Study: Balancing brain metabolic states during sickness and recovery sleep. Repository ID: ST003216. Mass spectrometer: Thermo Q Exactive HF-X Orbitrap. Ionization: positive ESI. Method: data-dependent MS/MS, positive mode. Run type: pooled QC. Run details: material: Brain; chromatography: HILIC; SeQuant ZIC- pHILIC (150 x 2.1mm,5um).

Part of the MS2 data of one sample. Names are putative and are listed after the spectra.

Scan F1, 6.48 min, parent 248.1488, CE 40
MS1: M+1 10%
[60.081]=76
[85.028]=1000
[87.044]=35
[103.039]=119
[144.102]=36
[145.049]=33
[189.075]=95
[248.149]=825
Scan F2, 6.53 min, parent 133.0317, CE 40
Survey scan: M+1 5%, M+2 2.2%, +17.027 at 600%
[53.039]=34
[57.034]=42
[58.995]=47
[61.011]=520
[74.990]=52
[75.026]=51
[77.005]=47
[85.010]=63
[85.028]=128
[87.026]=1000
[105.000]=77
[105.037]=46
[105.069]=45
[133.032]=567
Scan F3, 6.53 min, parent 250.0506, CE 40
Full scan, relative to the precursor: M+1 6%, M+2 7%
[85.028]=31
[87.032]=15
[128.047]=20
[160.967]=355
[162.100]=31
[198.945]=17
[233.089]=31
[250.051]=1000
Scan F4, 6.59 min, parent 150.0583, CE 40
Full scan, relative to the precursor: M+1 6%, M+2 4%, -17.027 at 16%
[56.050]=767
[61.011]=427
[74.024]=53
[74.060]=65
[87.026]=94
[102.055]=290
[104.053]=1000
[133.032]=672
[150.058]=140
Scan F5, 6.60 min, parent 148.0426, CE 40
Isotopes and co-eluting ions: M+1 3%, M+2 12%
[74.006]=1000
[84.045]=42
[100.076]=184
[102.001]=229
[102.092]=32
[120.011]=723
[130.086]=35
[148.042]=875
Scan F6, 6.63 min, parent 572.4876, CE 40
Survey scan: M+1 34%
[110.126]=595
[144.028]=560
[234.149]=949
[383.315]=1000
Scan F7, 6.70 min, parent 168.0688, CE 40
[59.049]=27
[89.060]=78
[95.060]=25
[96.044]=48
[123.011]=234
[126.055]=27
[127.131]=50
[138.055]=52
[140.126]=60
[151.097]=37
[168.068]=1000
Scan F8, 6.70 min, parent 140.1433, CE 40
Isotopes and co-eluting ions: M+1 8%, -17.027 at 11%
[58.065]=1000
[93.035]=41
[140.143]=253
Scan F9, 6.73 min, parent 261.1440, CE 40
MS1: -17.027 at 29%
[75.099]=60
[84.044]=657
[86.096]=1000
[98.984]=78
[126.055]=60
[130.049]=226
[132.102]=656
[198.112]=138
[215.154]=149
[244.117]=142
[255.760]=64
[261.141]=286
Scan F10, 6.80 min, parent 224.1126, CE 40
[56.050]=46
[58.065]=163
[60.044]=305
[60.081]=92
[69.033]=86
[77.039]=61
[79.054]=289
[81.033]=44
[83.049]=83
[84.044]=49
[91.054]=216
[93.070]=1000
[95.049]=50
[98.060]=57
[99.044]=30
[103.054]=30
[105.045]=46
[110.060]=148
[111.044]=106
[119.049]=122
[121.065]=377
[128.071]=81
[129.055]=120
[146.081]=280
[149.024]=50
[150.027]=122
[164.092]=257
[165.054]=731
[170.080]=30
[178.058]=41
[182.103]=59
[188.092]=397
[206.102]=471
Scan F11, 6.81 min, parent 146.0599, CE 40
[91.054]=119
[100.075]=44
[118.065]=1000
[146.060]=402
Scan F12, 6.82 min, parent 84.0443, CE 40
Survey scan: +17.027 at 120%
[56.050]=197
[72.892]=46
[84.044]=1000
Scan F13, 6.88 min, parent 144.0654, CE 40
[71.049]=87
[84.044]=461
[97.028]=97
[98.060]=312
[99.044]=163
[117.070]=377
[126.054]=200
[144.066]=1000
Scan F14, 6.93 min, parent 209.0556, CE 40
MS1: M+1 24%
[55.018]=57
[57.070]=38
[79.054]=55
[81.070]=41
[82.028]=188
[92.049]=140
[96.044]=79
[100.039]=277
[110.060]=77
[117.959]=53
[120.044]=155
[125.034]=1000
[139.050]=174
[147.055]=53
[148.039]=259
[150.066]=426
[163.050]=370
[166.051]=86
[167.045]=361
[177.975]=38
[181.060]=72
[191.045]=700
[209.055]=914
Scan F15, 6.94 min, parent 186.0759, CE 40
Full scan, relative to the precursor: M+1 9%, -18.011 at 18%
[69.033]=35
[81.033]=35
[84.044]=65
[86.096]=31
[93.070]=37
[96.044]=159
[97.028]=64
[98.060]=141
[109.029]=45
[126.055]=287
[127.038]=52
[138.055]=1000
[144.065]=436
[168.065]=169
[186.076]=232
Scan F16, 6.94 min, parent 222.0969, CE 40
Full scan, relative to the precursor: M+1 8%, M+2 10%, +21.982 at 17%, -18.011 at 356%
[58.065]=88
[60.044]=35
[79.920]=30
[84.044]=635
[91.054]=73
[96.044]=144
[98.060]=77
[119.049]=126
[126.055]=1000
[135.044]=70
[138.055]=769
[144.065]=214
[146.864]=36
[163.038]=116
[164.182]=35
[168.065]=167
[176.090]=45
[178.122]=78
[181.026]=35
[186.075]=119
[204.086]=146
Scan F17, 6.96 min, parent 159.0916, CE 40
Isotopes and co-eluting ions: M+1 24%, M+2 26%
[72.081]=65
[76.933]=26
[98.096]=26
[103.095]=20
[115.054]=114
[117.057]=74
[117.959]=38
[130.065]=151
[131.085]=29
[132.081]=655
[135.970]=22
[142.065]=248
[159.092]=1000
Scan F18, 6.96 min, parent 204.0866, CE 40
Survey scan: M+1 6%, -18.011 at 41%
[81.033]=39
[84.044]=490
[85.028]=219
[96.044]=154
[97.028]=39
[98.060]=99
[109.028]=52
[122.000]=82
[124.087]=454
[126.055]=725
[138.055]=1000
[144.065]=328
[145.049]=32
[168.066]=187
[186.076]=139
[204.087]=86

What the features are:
F1 (248.1488): The precursor loses C3H9N (trimethylamine) to 189.075. Diagnostic: 85.028 acylcarnitine marker, 60.081 protonated trimethylamine. CAR 4:0;O, C11H21NO5, [M+H]+ (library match).
F2 (133.0317): Composition C5H9O2S+; not identified further. Confidence 1.00.
F3 (250.0506): Composition C7H17KNO4S+; not identified further. This ion alone may not settle the call.
F4 (150.0583): Neutral losses: H3N (ammonia) to 133.032, CH2O2 (formic acid (or H2O + CO)) to 104.053. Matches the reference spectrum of Methionine. Formula C5H11NO2S, ion [M+H]+, structure CSCCC(N)C(=O)O.
F5 (148.0426): Composition C5H10NO2S+; not identified further. Likely class: Carboxylic acids and derivatives.
F6 (572.4876): Composition C33H66NO6+; not identified further. Likely class: Glycerolipids. Confidence 0.92.
F7 (168.0688): Composition C5H14NO3S+; not identified further. This ion alone may not settle the call. Confidence 0.93.
F8 (140.1433): Composition C9H18N+; not identified further. Confidence 1.00.
F9 (261.1440): Neutral formula C11H20N2O5 ([M+H]+); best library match gamma-Glutamylleucine, SMILES CC(C)CC(N=C(O)CCC(N)C(=O)O)C(=O)O. Stereochemistry is not determined. (Organic acids and derivatives > Carboxylic acids and derivatives)
F10 (224.1126): C8H18NO6+; most likely C8H17NO6 as [M+H]+. No structure assigned. Likely class: Organooxygen compounds.
Structure candidates for C8H17NO6 [M+H]+, most likely first: N-(1,3,4,5,6-pentahydroxyhexan-2-yl)acetamide, CC(=O)NC(CO)C(O)C(O)C(O)CO, p=23% | N-[(2S,3R,4R,5R)-2,3,4,5,6-pentahydroxyhexyl]acetamide, CC(=O)NCC(O)C(O)C(O)C(O)CO, p=11% | CC(=O)NCC(O)OC(CO)C(O)CO, p=5% | other, p=61%
F11 (146.0599): Composition C9H8NO+; not identified further. May be an in-source fragment.
F12 (84.0443): Composition C4H6NO+; not identified further. May be an in-source fragment.
F13 (144.0654): Composition C6H10NO3+; not identified further. May be an in-source fragment.
F14 (209.0556): Composition C9H9N2O4+; not identified further. Confidence 0.99.
F15 (186.0759): Composition C8H12NO4+; not identified further. Likely class: Organooxygen compounds. Confidence 1.00.
Structure candidates, most likely first: N-acetylglucosamine, CC(=O)NC1C(O)OC(CO)C(O)C1O as [M+H-2H2O]+, p=30% | N-Acetyl-D-Mannosamine, CC(=O)NC(C=O)C(O)C(O)C(O)CO as [M+H-2H2O]+, p=13% | CC(=O)NC1C2OCC(O2)C(O)C1O as [M+H-H2O]+, p=9% | 2-Acetamidoglucal, CC(=O)NC1=COC(CO)C(O)C1O as [M+H-H2O]+, p=8% | CC(=O)NC1=CC(O)C(CO)OC1O as [M+H-H2O]+, p=6% | other, p=34%
F16 (222.0969): Fragment formulas: 138.055 C7H8NO2+, 126.055 C6H8NO2+, 84.044 C4H6NO+. C8H16NO6+; most likely C8H15NO6 as [M+H]+. No structure assigned. Likely class: Organooxygen compounds. Confidence 0.97.
F17 (159.0916): Composition C10H11N2+; not identified further.
F18 (204.0866): C8H15NO6, seen as [M+H-H2O]+. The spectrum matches N-acetylglucosamine, CC(=O)NC1C(O)OC(CO)C(O)C1O (MSI level 2). Could also be N-Acetyl-D-Mannosamine (CC(=O)NC(C=O)C(O)C(O)C(O)CO).
